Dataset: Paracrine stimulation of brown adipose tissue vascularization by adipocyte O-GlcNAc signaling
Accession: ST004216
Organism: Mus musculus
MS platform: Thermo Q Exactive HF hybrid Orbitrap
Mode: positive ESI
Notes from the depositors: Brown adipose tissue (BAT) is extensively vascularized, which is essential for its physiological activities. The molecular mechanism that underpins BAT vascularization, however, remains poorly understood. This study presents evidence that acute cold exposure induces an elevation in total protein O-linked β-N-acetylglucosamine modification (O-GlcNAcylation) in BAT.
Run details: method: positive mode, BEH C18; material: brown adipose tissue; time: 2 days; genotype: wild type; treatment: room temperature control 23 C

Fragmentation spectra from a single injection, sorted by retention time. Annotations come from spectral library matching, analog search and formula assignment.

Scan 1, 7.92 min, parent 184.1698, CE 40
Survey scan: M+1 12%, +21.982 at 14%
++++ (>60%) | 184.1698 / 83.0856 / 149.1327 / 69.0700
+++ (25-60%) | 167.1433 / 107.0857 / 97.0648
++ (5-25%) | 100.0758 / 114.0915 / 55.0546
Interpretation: Ion formula C11H22NO+; adduct and structure open.
Peaks: 55.0546 C4H7+ | 69.0700 C5H9+ | 83.0856 C6H11+ | 97.0648 C6H9O+ | 100.0758 C5H10NO+ | 107.0857 C8H11+ | 114.0915 C6H12NO+ | 149.1327 C11H17+ | 167.1433 C11H19O+ | 184.1698 C11H22NO+ (precursor)
Structure candidates for C11H23NO2 [M+H-H2O]+, most likely first: 0.23 3-hydroxyundecanamide, CCCCCCCCC(O)CC(N)=O | 0.77 other

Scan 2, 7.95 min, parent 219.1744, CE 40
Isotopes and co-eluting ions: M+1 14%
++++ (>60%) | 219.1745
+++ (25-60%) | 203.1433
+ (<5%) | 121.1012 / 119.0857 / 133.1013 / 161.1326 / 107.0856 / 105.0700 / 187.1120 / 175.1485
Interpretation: Ion formula C15H23O+; adduct and structure open. Likely class: Benzene and substituted derivatives.
Peaks: 105.0700 C8H9+ | 107.0856 C8H11+ | 119.0857 C9H11+ | 121.1012 C9H13+ | 133.1013 C10H13+ | 161.1326 C12H17+ | 175.1485 C13H19+ | 203.1433 C14H19O+ | 219.1745 C15H23O+ (precursor)

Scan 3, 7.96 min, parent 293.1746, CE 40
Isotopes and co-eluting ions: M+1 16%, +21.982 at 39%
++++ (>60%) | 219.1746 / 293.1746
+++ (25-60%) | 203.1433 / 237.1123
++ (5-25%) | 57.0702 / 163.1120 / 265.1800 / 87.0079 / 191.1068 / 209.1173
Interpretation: C17H25O4+; most likely C17H24O4 as [M+H]+. No structure assigned.
Peaks: 57.0702 C4H9+ | 87.0079 C3H3O3+ | 163.1120 C11H15O+ | 191.1068 C12H15O2+ | 203.1433 C14H19O+ | 209.1173 C12H17O3+ | 219.1746 C15H23O+ | 237.1123 C13H17O4+ | 265.1800 C16H25O3+ | 293.1746 C17H25O4+ (precursor)
Structure candidates for C17H24O4 [M+H]+, most likely first: 0.48 3-(3,5-ditert-butyl-4-hydroxyphenyl)-2-oxopropanoic acid, CC(C)(C)c1cc(CC(=O)C(=O)O)cc(C(C)(C)C)c1O | 0.52 other

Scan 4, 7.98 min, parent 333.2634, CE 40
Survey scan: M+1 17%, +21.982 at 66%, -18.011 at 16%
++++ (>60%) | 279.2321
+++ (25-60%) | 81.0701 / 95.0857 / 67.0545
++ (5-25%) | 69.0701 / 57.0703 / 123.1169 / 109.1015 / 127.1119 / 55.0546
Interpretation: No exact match. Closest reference: FA 18:1;O2 ([M+H]+ 315.2530), shifted by +18.0106 (+H2O). Ion formula C18H37O5+. The link is tentative.
Peaks: 55.0546 C4H7+ | 57.0703 C4H9+ | 67.0545 C5H7+ | 69.0701 C5H9+ | 81.0701 C6H9+ | 95.0857 C7H11+ | 109.1015 C8H13+ | 123.1169 C9H15+ | 127.1119 C8H15O+ | 279.2321 C18H31O2+

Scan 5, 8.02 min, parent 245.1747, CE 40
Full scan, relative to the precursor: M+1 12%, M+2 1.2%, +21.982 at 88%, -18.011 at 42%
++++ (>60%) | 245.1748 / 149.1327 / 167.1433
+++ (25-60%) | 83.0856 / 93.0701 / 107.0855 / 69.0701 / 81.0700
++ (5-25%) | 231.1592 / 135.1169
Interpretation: C13H25O4+; most likely C13H24O4 as [M+H]+. No structure assigned.
Peaks: 69.0701 C5H9+ | 81.0700 C6H9+ | 83.0856 C6H11+ | 93.0701 C7H9+ | 107.0855 C8H11+ | 135.1169 C10H15+ | 149.1327 C11H17+ | 167.1433 C11H19O+ | 231.1592 C12H23O4+ | 245.1748 C13H25O4+ (precursor)
Structure candidates for C13H24O4 [M+H]+, most likely first: 0.16 12-methoxy-12-oxododecanoic acid, COC(=O)CCCCCCCCCCC(=O)O | 0.03 Brassylic acid, O=C(O)CCCCCCCCCCCC(=O)O | 0.81 other

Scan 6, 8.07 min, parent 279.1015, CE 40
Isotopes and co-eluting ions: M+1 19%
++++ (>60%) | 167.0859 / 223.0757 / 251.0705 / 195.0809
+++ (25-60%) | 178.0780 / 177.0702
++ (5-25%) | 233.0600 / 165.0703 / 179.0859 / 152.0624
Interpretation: Ion formula C18H15O3+; adduct and structure open.
Peaks: 152.0624 C12H8+• | 165.0703 C13H9+ | 167.0859 C13H11+ | 177.0702 C14H9+ | 178.0780 C14H10+• | 179.0859 C14H11+ | 195.0809 C14H11O+ | 223.0757 C15H11O2+ | 233.0600 C16H9O2+ | 251.0705 C16H11O3+

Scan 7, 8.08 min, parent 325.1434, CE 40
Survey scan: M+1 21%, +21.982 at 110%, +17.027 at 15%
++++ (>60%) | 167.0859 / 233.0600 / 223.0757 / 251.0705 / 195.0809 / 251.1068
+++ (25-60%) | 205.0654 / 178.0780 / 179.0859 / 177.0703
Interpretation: Ion formula C20H21O4+; adduct and structure open.
Peaks: 167.0859 C13H11+ | 177.0703 C14H9+ | 178.0780 C14H10+• | 179.0859 C14H11+ | 195.0809 C14H11O+ | 205.0654 C15H9O+ | 223.0757 C15H11O2+ | 251.0705 C16H11O3+ | 251.1068 C17H15O2+

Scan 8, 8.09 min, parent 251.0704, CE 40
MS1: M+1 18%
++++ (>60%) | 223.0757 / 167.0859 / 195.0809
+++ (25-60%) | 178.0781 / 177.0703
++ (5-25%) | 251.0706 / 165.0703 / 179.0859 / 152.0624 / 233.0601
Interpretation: Ion formula C16H11O3+; adduct and structure open.
Peaks: 152.0624 C12H8+• | 165.0703 C13H9+ | 167.0859 C13H11+ | 177.0703 C14H9+ | 178.0781 C14H10+• | 179.0859 C14H11+ | 195.0809 C14H11O+ | 223.0757 C15H11O2+ | 233.0601 C16H9O2+ | 251.0706 C16H11O3+ (precursor)

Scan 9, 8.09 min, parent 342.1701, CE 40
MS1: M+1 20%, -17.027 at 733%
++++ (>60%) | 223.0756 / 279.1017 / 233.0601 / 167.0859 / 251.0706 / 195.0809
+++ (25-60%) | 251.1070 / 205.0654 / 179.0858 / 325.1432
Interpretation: C20H24NO4+; most likely C20H20O4 as [M+NH4]+. No structure assigned.
Peaks: 167.0859 C13H11+ | 179.0858 C14H11+ | 195.0809 C14H11O+ | 223.0756 C15H11O2+ | 251.1070 C17H15O2+ | 279.1017 C18H15O3+ | 325.1432 C20H21O4+
Structure candidates for C20H20O4 [M+NH4]+, most likely first: 0.50 diethyl (E)-2,3-diphenylbut-2-enedioate, CCOC(=O)C(=C(C(=O)OCC)c1ccccc1)c1ccccc1 | 0.03 diethyl 9,10-dihydrophenanthrene-4,5-dicarboxylate, CCOC(=O)c1cccc2c1-c1c(cccc1C(=O)OCC)CC2 | 0.47 other

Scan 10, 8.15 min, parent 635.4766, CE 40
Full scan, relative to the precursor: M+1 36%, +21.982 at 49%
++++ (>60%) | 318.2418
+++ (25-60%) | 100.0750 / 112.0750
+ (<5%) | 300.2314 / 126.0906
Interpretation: Unassigned.

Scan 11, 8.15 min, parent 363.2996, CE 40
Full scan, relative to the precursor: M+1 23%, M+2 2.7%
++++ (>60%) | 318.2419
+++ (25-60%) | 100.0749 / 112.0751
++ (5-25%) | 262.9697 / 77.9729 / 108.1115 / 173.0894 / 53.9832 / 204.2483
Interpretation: No annotation.

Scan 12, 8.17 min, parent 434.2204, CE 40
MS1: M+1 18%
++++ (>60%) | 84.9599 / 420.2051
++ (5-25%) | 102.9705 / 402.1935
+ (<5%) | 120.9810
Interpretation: Unknown.

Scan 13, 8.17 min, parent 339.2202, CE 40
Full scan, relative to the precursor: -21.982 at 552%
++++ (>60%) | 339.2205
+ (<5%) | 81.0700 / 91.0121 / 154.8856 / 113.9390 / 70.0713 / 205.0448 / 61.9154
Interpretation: Unknown.

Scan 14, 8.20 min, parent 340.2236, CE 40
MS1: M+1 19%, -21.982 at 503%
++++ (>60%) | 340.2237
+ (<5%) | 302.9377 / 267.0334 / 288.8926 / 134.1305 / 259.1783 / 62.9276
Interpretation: Not annotated.

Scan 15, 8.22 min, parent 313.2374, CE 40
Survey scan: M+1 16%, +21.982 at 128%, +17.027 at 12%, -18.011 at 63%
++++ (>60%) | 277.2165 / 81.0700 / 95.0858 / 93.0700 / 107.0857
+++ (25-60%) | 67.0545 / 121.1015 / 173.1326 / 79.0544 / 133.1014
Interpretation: Ion formula C18H33O4+; adduct and structure open.
Peaks: 67.0545 C5H7+ | 79.0544 C6H7+ | 81.0700 C6H9+ | 93.0700 C7H9+ | 95.0858 C7H11+ | 107.0857 C8H11+ | 121.1015 C9H13+ | 133.1014 C10H13+ | 277.2165 C18H29O2+

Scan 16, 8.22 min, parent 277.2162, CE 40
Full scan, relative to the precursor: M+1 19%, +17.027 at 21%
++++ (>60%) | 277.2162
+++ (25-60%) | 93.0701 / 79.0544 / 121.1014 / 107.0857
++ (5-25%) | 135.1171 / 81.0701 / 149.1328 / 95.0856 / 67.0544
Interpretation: Ion formula C18H29O2+; adduct and structure open. Possibly an in-source product of 15.
Peaks: 67.0544 C5H7+ | 79.0544 C6H7+ | 81.0701 C6H9+ | 93.0701 C7H9+ | 95.0856 C7H11+ | 107.0857 C8H11+ | 121.1014 C9H13+ | 135.1171 C10H15+ | 149.1328 C11H17+ | 277.2162 C18H29O2+ (precursor)

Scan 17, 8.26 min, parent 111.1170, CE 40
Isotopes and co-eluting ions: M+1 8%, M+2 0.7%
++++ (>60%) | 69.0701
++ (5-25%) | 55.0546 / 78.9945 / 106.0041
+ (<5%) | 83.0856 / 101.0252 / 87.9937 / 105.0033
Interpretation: Ion formula C8H15+; adduct and structure open.
Peaks: 55.0546 C4H7+ | 69.0701 C5H9+ | 83.0856 C6H11+

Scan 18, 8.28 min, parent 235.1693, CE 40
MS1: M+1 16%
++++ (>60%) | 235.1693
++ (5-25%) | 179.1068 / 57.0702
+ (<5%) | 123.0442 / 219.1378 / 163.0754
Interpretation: Ion formula C15H23O2+; adduct and structure open.
Peaks: 57.0702 C4H9+ | 123.0442 C7H7O2+ | 179.1068 C11H15O2+ | 235.1693 C15H23O2+ (precursor)

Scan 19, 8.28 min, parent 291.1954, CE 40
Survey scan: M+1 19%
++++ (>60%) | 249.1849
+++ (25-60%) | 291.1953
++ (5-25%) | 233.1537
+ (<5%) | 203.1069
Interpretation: Ion formula C18H27O3+; adduct and structure open.
Peaks: 233.1537 C15H21O2+ | 249.1849 C16H25O2+ | 291.1953 C18H27O3+ (precursor)

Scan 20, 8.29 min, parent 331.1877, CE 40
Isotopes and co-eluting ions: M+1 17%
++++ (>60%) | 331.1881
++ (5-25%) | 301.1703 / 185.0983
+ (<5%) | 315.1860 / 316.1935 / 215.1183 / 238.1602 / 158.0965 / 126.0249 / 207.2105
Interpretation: Unassigned.

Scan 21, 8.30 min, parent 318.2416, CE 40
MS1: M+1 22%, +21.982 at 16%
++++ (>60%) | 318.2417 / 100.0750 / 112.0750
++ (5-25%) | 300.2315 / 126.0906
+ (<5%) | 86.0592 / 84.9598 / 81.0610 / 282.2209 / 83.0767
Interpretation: Unassigned.

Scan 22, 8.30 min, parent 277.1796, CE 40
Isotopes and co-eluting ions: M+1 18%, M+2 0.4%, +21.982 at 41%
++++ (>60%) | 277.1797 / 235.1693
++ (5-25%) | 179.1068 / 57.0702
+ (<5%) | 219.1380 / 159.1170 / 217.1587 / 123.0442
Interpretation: Ion formula C17H25O3+; adduct and structure open.
Peaks: 57.0702 C4H9+ | 179.1068 C11H15O2+ | 219.1380 C14H19O2+ | 235.1693 C15H23O2+ | 277.1797 C17H25O3+ (precursor)

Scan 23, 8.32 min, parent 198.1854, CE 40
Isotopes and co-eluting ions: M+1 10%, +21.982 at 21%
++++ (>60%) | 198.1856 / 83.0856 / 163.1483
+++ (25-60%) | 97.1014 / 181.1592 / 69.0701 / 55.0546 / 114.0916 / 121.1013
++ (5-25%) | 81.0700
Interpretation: Ion formula C12H24NO+; adduct and structure open. Likely class: Fatty Acyls.
Peaks: 55.0546 C4H7+ | 69.0701 C5H9+ | 81.0700 C6H9+ | 83.0856 C6H11+ | 97.1014 C7H13+ | 114.0916 C6H12NO+ | 121.1013 C9H13+ | 163.1483 C12H19+ | 181.1592 C12H21O+ | 198.1856 C12H24NO+ (precursor)
Structure candidates for C12H25NO2 [M+H-H2O]+, most likely first: 0.07 3-hydroxydodecanamide, CCCCCCCCCC(O)CC(N)=O | 0.03 CCCCCCC(O)CCCCC(N)=O (in silico) | 0.90 other

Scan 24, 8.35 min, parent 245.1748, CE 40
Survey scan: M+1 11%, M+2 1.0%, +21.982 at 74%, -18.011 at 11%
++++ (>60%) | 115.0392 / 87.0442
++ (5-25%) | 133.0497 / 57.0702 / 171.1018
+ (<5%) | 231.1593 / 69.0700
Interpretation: C13H25O4+; most likely C13H24O4 as [M+H]+. No structure assigned. Likely class: Fatty Acyls.
Peaks: 57.0702 C4H9+ | 87.0442 C4H7O2+ | 115.0392 C5H7O3+ | 133.0497 C5H9O4+ | 171.1018 C9H15O3+ | 231.1593 C12H23O4+

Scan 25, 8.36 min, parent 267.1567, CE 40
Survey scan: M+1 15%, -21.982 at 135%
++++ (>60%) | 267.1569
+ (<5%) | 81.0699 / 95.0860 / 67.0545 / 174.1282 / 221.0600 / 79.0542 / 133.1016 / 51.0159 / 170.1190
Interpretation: Ion formula C13H24NaO4+; adduct and structure open. This ion alone may not settle the call.
Peaks: 67.0545 C5H7+ | 79.0542 C6H7+ | 81.0699 C6H9+ | 95.0860 C7H11+ | 133.1016 C10H13+ | 267.1569 C13H24NaO4+ (precursor)

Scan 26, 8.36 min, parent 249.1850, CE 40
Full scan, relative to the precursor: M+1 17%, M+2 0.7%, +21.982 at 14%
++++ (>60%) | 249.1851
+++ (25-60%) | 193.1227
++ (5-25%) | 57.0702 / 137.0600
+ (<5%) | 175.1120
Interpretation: Ion formula C16H25O2+; adduct and structure open.
Peaks: 57.0702 C4H9+ | 137.0600 C8H9O2+ | 193.1227 C12H17O2+ | 249.1851 C16H25O2+ (precursor)

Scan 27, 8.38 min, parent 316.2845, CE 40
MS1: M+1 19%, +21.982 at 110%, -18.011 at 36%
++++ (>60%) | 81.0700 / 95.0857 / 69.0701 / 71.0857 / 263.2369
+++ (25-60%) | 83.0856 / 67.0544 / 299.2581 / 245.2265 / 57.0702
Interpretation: Ion formula C18H38NO3+; adduct and structure open.
Peaks: 57.0702 C4H9+ | 67.0544 C5H7+ | 69.0701 C5H9+ | 71.0857 C5H11+ | 81.0700 C6H9+ | 83.0856 C6H11+ | 95.0857 C7H11+ | 245.2265 C18H29+ | 263.2369 C18H31O+ | 299.2581 C18H35O3+

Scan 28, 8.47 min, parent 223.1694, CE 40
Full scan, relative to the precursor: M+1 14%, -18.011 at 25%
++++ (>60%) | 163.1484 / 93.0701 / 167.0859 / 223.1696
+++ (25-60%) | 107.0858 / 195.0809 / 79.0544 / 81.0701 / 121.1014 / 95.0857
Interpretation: Ion formula C14H23O2+; adduct and structure open.
Peaks: 79.0544 C6H7+ | 81.0701 C6H9+ | 93.0701 C7H9+ | 95.0857 C7H11+ | 107.0858 C8H11+ | 121.1014 C9H13+ | 163.1484 C12H19+ | 223.1696 C14H23O2+ (precursor)

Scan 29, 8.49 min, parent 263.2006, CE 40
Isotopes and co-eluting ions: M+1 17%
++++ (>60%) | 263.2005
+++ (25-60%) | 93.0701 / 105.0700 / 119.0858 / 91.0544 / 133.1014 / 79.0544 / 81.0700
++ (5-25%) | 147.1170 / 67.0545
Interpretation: Ion formula C17H27O2+; adduct and structure open.
Peaks: 67.0545 C5H7+ | 79.0544 C6H7+ | 81.0700 C6H9+ | 91.0544 C7H7+ | 93.0701 C7H9+ | 105.0700 C8H9+ | 119.0858 C9H11+ | 133.1014 C10H13+ | 147.1170 C11H15+ | 263.2005 C17H27O2+ (precursor)

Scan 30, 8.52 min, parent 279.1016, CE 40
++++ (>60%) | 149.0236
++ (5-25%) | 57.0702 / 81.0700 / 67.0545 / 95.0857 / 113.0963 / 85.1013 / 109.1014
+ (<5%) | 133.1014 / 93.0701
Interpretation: Ion formula C18H15O3+; adduct and structure open.
Peaks: 67.0545 C5H7+ | 81.0700 C6H9+ | 93.0701 C7H9+ | 149.0236 C8H5O3+

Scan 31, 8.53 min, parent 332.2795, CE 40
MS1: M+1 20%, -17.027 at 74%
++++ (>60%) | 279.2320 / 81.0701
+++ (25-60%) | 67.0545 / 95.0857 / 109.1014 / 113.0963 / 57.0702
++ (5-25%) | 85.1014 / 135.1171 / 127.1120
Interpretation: C18H38NO4+; most likely C18H34O4 as [M+NH4]+. No structure assigned.
Peaks: 57.0702 C4H9+ | 67.0545 C5H7+ | 81.0701 C6H9+ | 85.1014 C6H13+ | 95.0857 C7H11+ | 109.1014 C8H13+ | 113.0963 C7H13O+ | 127.1120 C8H15O+ | 135.1171 C10H15+ | 279.2320 C18H31O2+

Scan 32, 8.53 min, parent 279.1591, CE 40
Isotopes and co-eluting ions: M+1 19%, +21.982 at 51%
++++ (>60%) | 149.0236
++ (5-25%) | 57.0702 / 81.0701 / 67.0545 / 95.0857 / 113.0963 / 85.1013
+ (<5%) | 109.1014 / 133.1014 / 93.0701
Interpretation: Level 3: C16H22O4 | [M+H]+ | Dibutyl phthalate or isomer | CCCCOC(=O)c1ccccc1C(=O)OCCCC. Belongs to Benzenoids > Benzene and substituted derivatives.
Peaks: 57.0702 C4H9+ | 67.0545 C5H7+ | 81.0701 C6H9+ | 95.0857 C7H11+ | 109.1014 C8H13+ | 133.1014 C10H13+ | 149.0236 C8H5O3+

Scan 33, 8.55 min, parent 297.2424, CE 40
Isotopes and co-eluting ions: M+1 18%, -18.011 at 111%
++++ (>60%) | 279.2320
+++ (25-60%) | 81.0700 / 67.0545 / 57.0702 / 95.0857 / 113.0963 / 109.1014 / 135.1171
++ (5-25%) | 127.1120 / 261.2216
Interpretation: Ion formula C18H33O3+; adduct and structure open.
Peaks: 57.0702 C4H9+ | 67.0545 C5H7+ | 81.0700 C6H9+ | 95.0857 C7H11+ | 109.1014 C8H13+ | 113.0963 C7H13O+ | 127.1120 C8H15O+ | 135.1171 C10H15+ | 261.2216 C18H29O+ | 279.2320 C18H31O2+

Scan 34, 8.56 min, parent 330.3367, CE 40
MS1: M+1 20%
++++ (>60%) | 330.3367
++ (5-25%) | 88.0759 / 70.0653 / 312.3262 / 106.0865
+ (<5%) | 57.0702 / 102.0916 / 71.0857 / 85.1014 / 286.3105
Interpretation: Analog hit: Lauryldiethanolamine | CCCCCCCCCCCCN(CCO)CCO | [M+H]+ | delta +56.0626 | +C4H8. Likely C20H43NO2, observed as [M+H]+. Likely change: C4H8 more (longer chain).
Peaks: 57.0702 C4H9+ | 70.0653 C4H8N+ | 71.0857 C5H11+ | 85.1014 C6H13+ | 88.0759 C4H10NO+ | 102.0916 C5H12NO+ | 106.0865 C4H12NO2+ | 286.3105 C18H40NO+ | 312.3262 C20H42NO+ | 330.3367 C20H44NO2+ (precursor)

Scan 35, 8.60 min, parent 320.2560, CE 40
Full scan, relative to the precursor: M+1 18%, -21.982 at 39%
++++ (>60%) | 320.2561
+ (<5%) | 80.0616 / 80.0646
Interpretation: Ion formula C18H35NNaO2+; adduct and structure open. This ion alone may not settle the call.

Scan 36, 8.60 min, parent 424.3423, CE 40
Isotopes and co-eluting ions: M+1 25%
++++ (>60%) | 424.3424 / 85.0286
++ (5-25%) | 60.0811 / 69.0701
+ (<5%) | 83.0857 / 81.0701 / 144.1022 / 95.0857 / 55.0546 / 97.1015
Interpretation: Ion formula C25H46NO4+; adduct and structure open. Likely class: Fatty Acyls.
Peaks: 60.0811 C3H10N+ | 69.0701 C5H9+ | 81.0701 C6H9+ | 83.0857 C6H11+ | 85.0286 C4H5O2+ | 424.3424 C25H46NO4+ (precursor)

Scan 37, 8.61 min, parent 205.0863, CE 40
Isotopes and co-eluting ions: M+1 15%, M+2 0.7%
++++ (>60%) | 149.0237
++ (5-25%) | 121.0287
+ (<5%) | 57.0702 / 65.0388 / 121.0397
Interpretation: Ion formula C12H13O3+; adduct and structure open. Likely class: Benzene and substituted derivatives. Possibly formed in the source.
Peaks: 121.0287 C7H5O2+ | 149.0237 C8H5O3+

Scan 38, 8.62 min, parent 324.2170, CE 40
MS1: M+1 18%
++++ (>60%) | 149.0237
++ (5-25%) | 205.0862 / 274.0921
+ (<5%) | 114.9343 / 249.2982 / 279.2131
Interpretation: Ion formula C18H30NO4+; adduct and structure open. Likely class: Benzene and substituted derivatives.
Peaks: 149.0237 C8H5O3+
